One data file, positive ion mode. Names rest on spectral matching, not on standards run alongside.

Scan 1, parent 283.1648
255.1698 <1000> C13H23N2O3+ (loss of CO)
283.1646 <799> C14H23N2O4+ precursor
209.1644 <391> C12H21N2O+ (loss of C2H2O3)
110.0962 <319> C7H12N+
237.1592 <262> C13H21N2O2+ (loss of CH2O2)
256.1730 <74>
84.0806 <65> C5H10N+
98.0962 <42> C6H12N+
181.1695 <39>
139.0387 <37>
112.1119 <35>
210.1677 <26>
177.0879 <21>
238.1627 <19>
138.0913 <12>
83.0490 <11>
265.1546 <11>
Which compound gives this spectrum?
Likely formula C14H22N2O4 ([M+H]+, ion C14H23N2O4+). Estimated probability 0.86. It comes off at 4.1 min.

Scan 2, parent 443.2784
425.2676 <1000> C27H37O4+ (loss of H2O)
443.2781 <304> C27H39O5+ precursor
121.0645 <194> C8H9O+
407.2571 <185> C27H35O3+ (loss of 2 H2O)
426.2711 <173>
329.2103 <173> C21H29O3+
311.1998 <131> C21H27O2+
227.1425 <118> C16H19O+
123.0802 <101> C8H11O+
179.1063 <99> C11H15O2+
283.1687 <82> C19H23O2+
165.0907 <62> C10H13O2+
109.0646 <60> C7H9O+
95.0854 <60> C7H11+
137.0959 <58> C9H13O+
357.2052 <56> C22H29O4+ (loss of C5H10O)
107.0853 <50> C8H11+
389.2470 <45> C27H33O2+ (loss of 3 H2O)
161.0958 <44> C11H13O+
265.1583 <44> C19H21O+
209.1323 <42> C16H17+
173.0956 <40> C12H13O+
109.1010 <39>
408.2606 <38>
97.0646 <37>
95.0489 <36>
119.0853 <34>
85.0647 <33>
125.0595 <32>
93.0698 <31>
147.0802 <30>
243.1735 <29>
145.1009 <28>
241.1581 <28>
121.1010 <28>
81.0698 <27>
Which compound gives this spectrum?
Ion formula C27H39O5+; adduct and structure open. Estimated probability 1.00. It comes off at 4.1 min.

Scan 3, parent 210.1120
154.0495 <1000> C7H8NO3+ (loss of C4H8)
112.0391 <177> C5H6NO2+ (loss of C6H10O)
168.0651 <106> C8H10NO3+ (loss of C3H6)
210.1117 <67> C11H16NO3+ precursor
150.0547 <42> C8H8NO2+ (loss of C3H8O)
155.0530 <39>
126.0547 <17>
126.0910 <13>
What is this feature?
Ion formula C11H16NO3+; adduct and structure open. Estimated probability 1.00. It comes off at 4.0 min.

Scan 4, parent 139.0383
83.0490 <1000> C5H7O+ (loss of C2O2)
139.0390 <110> C7H7O3+ precursor
69.0335 <101> C4H5O+ (loss of C3H2O2)
120.0442 <95>
53.0388 <76> C4H5+ (loss of C3H2O3)
121.0282 <64> C7H5O2+ (loss of H2O)
93.0698 <55>
97.0646 <54>
73.0647 <41>
111.0438 <33>
84.0523 <31>
121.0644 <25>
111.0803 <25>
97.0282 <25>
95.0489 <20>
101.0596 <19>
79.0541 <18>
95.0853 <18>
67.0542 <17>
121.1010 <17>
56.9650 <16>
116.9657 <16>
121.0471 <15>
93.0334 <14>
55.0545 <13>
77.0384 <11>
65.0385 <11>
79.0178 <10>
Annotation?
Ion formula C7H7O3+; adduct and structure open. Possibly formed in the source. Estimated probability 0.99. It comes off at 4.1 min.

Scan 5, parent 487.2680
217.1219 <1000> C14H17O2+
69.0698 <746> C5H9+
235.1322 <625> C14H19O3+
107.0490 <571> C7H7O+
93.0697 <559> C7H9+
121.0646 <554> C8H9O+
81.0697 <514> C6H9+
79.0541 <489> C6H7+
97.0646 <412> C6H9O+
390.0686 <403>
91.0541 <367> C7H7+
159.0801 <363> C11H11O+
147.0438 <360> C9H7O2+
121.1009 <356>
171.1162 <354> C13H15+
99.0803 <325> C6H11O+
469.2586 <323> C28H37O6+ (loss of H2O)
199.1116 <321> C14H15O+
446.1268 <319>
109.0647 <315> C7H9O+
95.0854 <309> C7H11+
107.0853 <309> C8H11+
272.0807 <304>
131.0853 <299> C10H11+
133.0645 <273> C9H9O+
189.1271 <270> C13H17O+
105.0697 <270> C8H9+
67.0542 <267> C5H7+
157.0645 <261> C11H9O+
175.0749 <252> C11H11O2+
468.2619 <248>
119.0854 <225> C9H11+
143.0854 <221> C11H11+
137.0593 <216> C8H9O2+
145.1011 <213> C11H13+
135.0802 <212> C9H11O+
Which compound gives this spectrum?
Ion formula C28H39O7+; adduct and structure open. Estimated probability 0.98. It comes off at 4.1 min.

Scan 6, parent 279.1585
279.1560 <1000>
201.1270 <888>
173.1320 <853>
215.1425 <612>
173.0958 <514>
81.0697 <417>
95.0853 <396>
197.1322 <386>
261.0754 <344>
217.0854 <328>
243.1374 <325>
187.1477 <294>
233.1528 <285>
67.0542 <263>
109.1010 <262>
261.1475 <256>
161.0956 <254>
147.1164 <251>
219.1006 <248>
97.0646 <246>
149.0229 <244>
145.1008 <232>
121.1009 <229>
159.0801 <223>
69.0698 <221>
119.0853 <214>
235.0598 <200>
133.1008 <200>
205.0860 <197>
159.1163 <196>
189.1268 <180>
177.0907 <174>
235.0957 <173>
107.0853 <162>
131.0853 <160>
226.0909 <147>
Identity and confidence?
No annotation. It comes off at 4.0 min.

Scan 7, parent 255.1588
237.1480 <1000> C14H21O3+ (loss of H2O)
167.0699 <469> C9H11O3+ (loss of C5H12O)
139.0751 <346> C8H11O2+
169.0855 <183> C9H13O3+ (loss of C5H10O)
199.0750 <119>
227.0697 <114>
255.1625 <102>
181.0855 <97> C10H13O3+ (loss of C4H10O)
69.0698 <95> C5H9+
238.1514 <90>
110.0962 <76>
168.0770 <55>
111.0802 <48> C7H11O+
159.1164 <34>
139.0390 <27>
97.1010 <27>
141.0907 <26>
107.0853 <22>
123.0801 <22>
191.1427 <21>
219.1373 <20>
113.0594 <18>
177.1270 <18>
85.0646 <17>
205.1220 <17>
81.0697 <17>
149.0958 <16>
115.0752 <16>
140.0784 <15>
121.1010 <14>
83.0854 <13>
125.0958 <13>
228.0735 <13>
135.1165 <13>
200.0783 <13>
79.0540 <12>
What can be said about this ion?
Likely formula C14H22O4 ([M+H]+, ion C14H23O4+). Estimated probability 0.97. It comes off at 4.2 min.
Candidates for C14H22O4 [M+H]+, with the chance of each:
- Nipyrone C, CCC(C)(O)CC(C)c1cc(OC)c(C)c(=O)o1 16%
- something else 84%

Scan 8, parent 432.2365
107.0489 <1000> C7H7O+
414.2264 <516> C24H32NO5+ (loss of H2O)
107.0853 <413> C8H11+
203.1426 <378> C14H19O+
163.1114 <223> C11H15O+
133.0645 <215> C9H9O+
247.1322 <204> C15H19O3+
168.1016 <203> C9H14NO2+
194.0809 <199> C10H12NO3+
150.0910 <152> C9H12NO+
432.2390 <130> C24H34NO6+ precursor
396.2159 <124> C24H30NO4+ (loss of 2 H2O)
135.0802 <117> C9H11O+
219.1374 <107> C14H19O2+
175.1478 <101> C13H19+
229.1218 <93> C15H17O2+
415.2294 <89>
191.1063 <84> C12H15O2+
221.1531 <81> C14H21O2+
201.1270 <80> C14H17O+
173.0957 <79> C12H13O+
111.0802 <75> C7H11O+
147.0802 <65> C10H11O+
145.1009 <61> C11H13+
206.1170 <53> C12H16NO2+
147.1163 <53> C11H15+
135.1166 <52> C10H15+
173.1321 <48> C13H17+
93.0697 <46> C7H9+
133.1009 <45> C10H13+
165.1270 <44> C11H17O+
265.1424 <43> C15H21O4+
95.0853 <42> C7H11+
108.0521 <41>
204.1460 <40>
113.0594 <40>
Identity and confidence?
Likely formula C24H33NO6 ([M+H]+, ion C24H34NO6+). Estimated probability 0.82. It comes off at 4.2 min.

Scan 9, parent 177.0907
149.0958 <1000> C10H13O+ (loss of CO)
177.0905 <772> C11H13O2+ precursor
117.0696 <116> C9H9+ (loss of C2H4O2)
145.0645 <89> C10H9O+ (loss of CH4O)
150.0993 <71>
135.0802 <37>
119.0853 <30>
119.0489 <25>
105.0696 <22>
162.0672 <12>
121.1009 <12>
Identity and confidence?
Ion formula C11H13O2+; adduct and structure open. Estimated probability 1.00. It comes off at 4.2 min.

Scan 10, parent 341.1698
341.1696 <1000> C16H25N2O6+ precursor
267.1697 <512> C14H23N2O3+ (loss of C2H2O3)
313.1750 <449> C15H25N2O5+ (loss of CO)
295.1644 <410> C15H23N2O4+ (loss of CH2O2)
168.1015 <342> C9H14NO2+
323.1592 <163> C16H23N2O5+ (loss of H2O)
84.0806 <111> C5H10N+
184.1328 <64> C10H18NO2+
249.1591 <50> C14H21N2O2+ (loss of C2H4O4)
268.1731 <40>
296.1677 <40>
314.1781 <40>
221.1645 <28> C13H21N2O+
196.0965 <25> C10H14NO3+
156.1015 <21> C8H14NO2+
169.1050 <19>
170.1169 <16>
324.1614 <13>
178.0855 <11>
150.0909 <11>
239.1752 <11>
229.1539 <10>
184.0978 <9>
182.1174 <9>
138.0909 <8>
138.1276 <6>
148.0990 <6>
122.0960 <6>
Best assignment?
Likely formula C16H24N2O6 ([M+H]+, ion C16H25N2O6+). Estimated probability 0.87. It comes off at 4.2 min.

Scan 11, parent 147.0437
91.0541 <1000> C7H7+ (loss of C2O2)
147.0439 <456> C9H7O2+ precursor
119.0489 <327> C8H7O+ (loss of CO)
92.0573 <52>
65.0386 <47> C5H5+ (loss of C4H2O2)
119.0854 <33>
118.0649 <26>
123.9640 <25>
120.0520 <21>
105.0697 <18>
105.0334 <17>
103.0539 <12>
What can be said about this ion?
Ion formula C9H7O2+; adduct and structure open. Estimated probability 1.00. It comes off at 4.1 min.

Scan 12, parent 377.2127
177.0880 <1000> C7H9N6+
207.0986 <975> C8H11N6O+
163.0723 <477> C6H7N6+
283.1508 <211> C11H19N6O3+ (loss of C3H10O3)
269.1356 <140> C12H19N3O4+•
239.1244 <130>
360.1797 <79>
107.0492 <52>
208.1023 <50>
95.0855 <48> C7H11+
81.0698 <47> C6H9+
178.0928 <47>
165.0885 <44>
120.0807 <44>
253.1402 <43>
301.1609 <36> C11H21N6O4+ (loss of C3H8O2)
86.0964 <36>
151.0732 <35>
218.0808 <33>
107.0855 <33> C8H11+
203.1060 <32>
272.0808 <31>
109.1008 <31> C8H13+
359.1468 <29>
133.1011 <28> C10H13+
168.1015 <27>
139.0387 <27>
314.1284 <27>
159.1165 <27>
86.0596 <26>
69.0699 <25>
145.1008 <25>
359.1876 <25>
123.0803 <24> C8H11O+
121.1009 <24>
119.0854 <23> C9H11+
Which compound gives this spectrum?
C14H28N6O6, [M+H]+, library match (level 2). SMILES COCN(CO)c1nc(N(COC)COC)nc(N(COC)COC)n1. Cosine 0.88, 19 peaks. It comes off at 4.1 min.

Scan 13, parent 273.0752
273.0751 <1000> C15H13O5+ precursor
255.0645 <610> C15H11O4+ (loss of H2O)
227.0697 <203> C14H11O3+ (loss of CH2O2)
245.0803 <143> C14H13O4+ (loss of CO)
199.0748 <77> C13H11O2+ (loss of C2H2O3)
256.0679 <46>
231.0646 <36> C13H11O4+ (loss of C2H2O)
217.0853 <27> C13H13O3+ (loss of C2O2)
203.0699 <24>
258.0516 <20>
241.0486 <18>
213.0541 <15>
228.0733 <15>
246.0833 <11>
230.0568 <10>
173.0593 <8>
200.0784 <6>
212.0466 <6>
185.0591 <6>
What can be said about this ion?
Ion formula C15H13O5+; adduct and structure open. Estimated probability 1.00. It comes off at 4.2 min.

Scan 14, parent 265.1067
203.1062 <1000> C13H15O2+ (loss of CH2O3)
219.1010 <738> C13H15O3+ (loss of CH2O2)
247.0958 <350> C14H15O4+ (loss of H2O)
139.0387 <349> C7H7O3+
187.0750 <248> C12H11O2+ (loss of C2H6O3)
223.0959 <181> C12H15O4+ (loss of C2H2O)
265.1066 <170> C14H17O5+ precursor
159.0801 <150> C11H11O+
215.0697 <106> C13H11O3+ (loss of CH6O2)
191.1062 <105> C12H15O2+ (loss of C2H2O3)
181.0855 <99> C10H13O3+ (loss of C4H4O2)
168.0777 <89>
83.0489 <85> C5H7O+
160.0880 <84>
204.1093 <76>
175.1112 <63> C12H15O+ (loss of C2H2O4)
131.0853 <60> C10H11+
220.1044 <58>
204.0781 <57>
188.0819 <47>
111.0437 <46> C6H7O2+
177.0906 <42> C11H13O2+ (loss of C3H4O3)
201.0907 <42> C13H13O2+ (loss of CH2O2 + H2O)
135.0438 <40> C8H7O2+
224.0994 <39>
143.0852 <39>
205.0852 <39>
119.0853 <36>
221.1168 <35>
173.0956 <33>
248.0993 <33>
147.1165 <31>
163.1113 <31>
145.1010 <24>
189.0907 <24>
145.0643 <23>
Annotation?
Likely formula C14H16O5 ([M+H]+, ion C14H17O5+). Estimated probability 0.90. It comes off at 4.1 min.
Candidates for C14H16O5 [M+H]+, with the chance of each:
- Infectopyrone, COc1cc(C(C)=CC(C)=CC(=O)O)oc(=O)c1C 19%
- COc1cc(C(C)C2OC(=O)C=C2C)oc(=O)c1C 4%
- COc1cc(=O)oc(C(C)=CC(C)=CC(=O)O)c1C (in silico) 3%
- something else 74%

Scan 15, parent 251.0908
251.0909 <1000> C13H15O5+ precursor
205.0855 <971> C12H13O3+ (loss of CH2O2)
139.0387 <611> C7H7O3+
233.0803 <546> C13H13O4+ (loss of H2O)
201.0542 <252> C12H9O3+ (loss of CH6O2)
125.0231 <236> C6H5O3+
207.1011 <193> C12H15O3+ (loss of CO2)
83.0490 <174> C5H7O+
173.0594 <157> C11H9O2+ (loss of C2H6O3)
147.0801 <134> C10H11O+
145.0645 <128> C10H9O+
177.0906 <127> C11H13O2+ (loss of C2H2O3)
189.0907 <116> C12H13O2+ (loss of CH2O3)
161.0958 <89> C11H13O+ (loss of C2H2O4)
149.0958 <77> C10H13O+
206.0891 <71>
105.0697 <58> C8H9+
140.0420 <52>
191.0699 <52> C11H11O3+ (loss of C2H4O2)
175.0749 <50> C11H11O2+ (loss of C2H4O3)
119.0854 <46> C9H11+
146.0725 <41>
117.0695 <41> C9H9+
234.0837 <38>
163.0750 <36>
135.0438 <33>
209.1166 <32>
191.1063 <31>
139.0748 <30>
233.1136 <30>
133.1010 <29>
129.0697 <29>
91.0540 <28>
131.0853 <26>
208.1073 <26>
179.1062 <24>
What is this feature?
Ion formula C13H15O5+; adduct and structure open. Estimated probability 1.00. It comes off at 4.0 min.

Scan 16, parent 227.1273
209.1167 <1000> C12H17O3+ (loss of H2O)
167.0699 <855> C9H11O3+ (loss of C3H8O)
227.1271 <538> C12H19O4+ precursor
139.0750 <464> C8H11O2+ (loss of C4H8O2)
163.1113 <308> C11H15O+ (loss of CH2O2 + H2O)
154.0495 <224>
139.0387 <172> C7H7O3+ (loss of C5H12O)
195.1010 <163> C11H15O3+ (loss of CH4O)
135.1165 <150> C10H15+ (loss of C2H4O4)
181.1214 <101> C11H17O2+ (loss of CH2O2)
95.0853 <100> C7H11+
121.1008 <95>
107.0852 <93> C8H11+
167.1065 <82> C10H15O2+ (loss of C2H4O2)
145.1009 <81> C11H13+ (loss of CH6O4)
93.0697 <75> C7H9+
149.0960 <71> C10H13O+ (loss of C2H6O3)
210.1164 <71>
168.0766 <66>
183.0307 <63>
81.0697 <57> C6H9+
166.1220 <55>
185.0993 <54>
83.0489 <48> C5H7O+
125.0593 <47> C7H9O2+
111.0802 <46> C7H11O+
69.0698 <43> C5H9+
153.0540 <43> C8H9O3+ (loss of C4H10O)
85.0646 <42> C5H9O+
79.0541 <40>
125.0232 <36>
83.0853 <36>
119.0852 <36>
191.1060 <34>
109.1011 <33>
97.0646 <33>
Which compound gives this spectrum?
Likely formula C12H18O4 ([M+H]+, ion C12H19O4+). Likely class: Pyrans. Estimated probability 0.95. It comes off at 4.1 min.
Candidates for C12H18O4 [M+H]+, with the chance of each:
- Scopupyrone, COc1cc(C(C)CC(C)O)oc(=O)c1C 31%
- something else 69%

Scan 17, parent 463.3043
463.3041 <1000> C27H43O6+ precursor
427.2830 <895> C27H39O4+ (loss of 2 H2O)
409.2725 <689> C27H37O3+ (loss of 3 H2O)
391.2620 <483> C27H35O2+ (loss of H8O4)
445.2936 <369> C27H41O5+ (loss of H2O)
321.2203 <197>
295.2048 <173>
428.2866 <160>
410.2760 <133>
85.0646 <103> C5H9O+
173.1321 <102> C13H17+
201.1634 <97> C15H21+
373.2516 <88> C27H33O+ (loss of H10O5)
392.2657 <83>
113.0594 <73> C6H9O2+
339.2306 <70>
446.2969 <63>
313.2156 <62> C21H29O2+
359.2207 <60> C22H31O4+
159.1164 <58> C12H15+
173.0958 <57> C12H13O+
331.2259 <55> C21H31O3+
267.1737 <53>
185.1320 <53> C14H17+
426.2708 <51>
123.0802 <47> C8H11O+
243.1375 <46> C16H19O2+
161.1322 <45> C12H17+
95.0853 <45> C7H11+
145.1009 <45> C11H13+
107.0852 <44> C8H11+
135.0800 <44> C9H11O+
179.1060 <42> C11H15O2+
213.1267 <42> C15H17O+
81.0697 <41> C6H9+
121.0645 <40> C8H9O+
Which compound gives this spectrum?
Ion formula C27H43O6+; adduct and structure open. Estimated probability 0.99. It comes off at 4.0 min.

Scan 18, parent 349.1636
349.1634 <1000> C19H25O6+ precursor
331.1530 <852> C19H23O5+ (loss of H2O)
313.1425 <747> C19H21O4+ (loss of 2 H2O)
151.0386 <485> C8H7O3+
217.0854 <332> C13H13O3+
295.1320 <212> C19H19O3+ (loss of 3 H2O)
271.1322 <211> C17H19O3+ (loss of C2H6O3)
161.0957 <180> C11H13O+
163.1113 <146> C11H15O+
181.1219 <138> C11H17O2+
121.1009 <122>
332.1561 <116>
179.1063 <112> C11H15O2+
314.1458 <93>
285.1477 <90> C18H21O3+ (loss of CH2O2 + H2O)
289.1427 <86> C17H21O4+ (loss of C2H4O2)
99.0438 <80> C5H7O2+
137.0594 <79> C8H9O2+
277.1215 <78> C19H17O2+ (loss of H8O4)
187.0749 <75> C12H11O2+
191.0698 <67> C11H11O3+
205.0855 <63> C12H13O3+
201.0906 <62> C13H13O2+
147.0800 <54> C10H11O+
135.0438 <51> C8H7O2+
97.0646 <51> C6H9O+
133.0645 <50> C9H9O+
107.0489 <49> C7H7O+
81.0698 <47> C6H9+
175.0748 <47> C11H11O2+
127.0751 <46> C7H11O2+
107.0853 <46> C8H11+
145.1009 <42> C11H13+
119.0853 <41> C9H11+
133.0280 <39> C8H5O2+
173.0956 <36> C12H13O+
Which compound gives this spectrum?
Likely formula C19H24O6 ([M+H]+, ion C19H25O6+). Estimated probability 0.80. It comes off at 4.2 min.

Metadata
Species: Alternaria
Instrument: Q Exactive
Time: 3 weeks
Method: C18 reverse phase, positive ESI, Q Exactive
Material: fungal culture extract
Extract: ethyl acetate
Project: Chemical and Genetic Fungal Diversity
